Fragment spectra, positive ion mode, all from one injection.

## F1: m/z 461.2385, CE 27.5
strong (>30%): 281.1748 [C16H25O4+]
medium (5-30%): 67.0551 [C5H7+] 79.0549 [C6H7+] 81.0706 [C6H9+] 91.0549 [C7H7+] 93.0705 [C7H9+] 95.0862 [C7H11+] 105.0704 [C8H9+] 119.0859 [C9H11+] 147.1168 [C11H15+]
ID: C22H37O10+; most likely C22H36O10 as [M+H]+. No structure assigned. (p = 0.93).

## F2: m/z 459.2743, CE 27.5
strong (>30%): 55.0552 [C4H7+] 67.0551 [C5H7+] 79.0549 [C6H7+] 81.0706 [C6H9+] 91.0549 [C7H7+] 97.1018 [C7H13+] 117.0702 [C9H9+] 215.1432 [C15H19O+] 441.2641 [C27H37O5+] 459.2741 [C27H39O6+ precursor]
ID: Composition C27H39O6+; not identified further. (p = 0.95).

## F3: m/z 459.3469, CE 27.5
strong (>30%): 93.0704 [C7H9+] 129.0912 [C7H13O2+] 459.3464 [C29H47O4+ precursor]
medium (5-30%): 81.0705 [C6H9+] 83.0862 [C6H11+] 95.0861 [C7H11+] 109.1016 [C8H13+] 111.0807 [C7H11O+] 119.0858 [C9H11+] 441.3368 [C29H45O3+]
ID: Composition C29H47O4+; not identified further. (p = 0.97).

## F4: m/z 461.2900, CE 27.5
strong (>30%): 67.0551 [C5H7+] 79.0549 [C6H7+] 81.0706 [C6H9+] 91.0548 [C7H7+] 93.0704 [C7H9+] 461.2885 [C27H41O6+ precursor]
medium (5-30%): 55.0551 [C4H7+] 105.0703 [C8H9+] 369.2424 [C24H33O3+] 443.2778
ID: Composition C27H41O6+; not identified further. (p = 0.97).

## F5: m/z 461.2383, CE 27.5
strong (>30%): 69.0343 [C4H5O+] 69.0707 [C5H9+] 81.0342 [C5H5O+] 85.0291 [C4H5O2+] 95.0861 [C7H11+] 109.0289 [C6H5O2+] 127.0392 [C6H7O3+] 177.1639 [C13H21+] 195.1746 [C13H23O+] 213.1851 [C13H25O2+]
ID: Composition C22H37O10+; not identified further. (p = 0.99).

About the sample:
Species named by the depositors: Coffea arabica
Acquired on: Q Exactive
Study: Reference metabolome of Coffea arabica, several tissues, redundant spectra removed
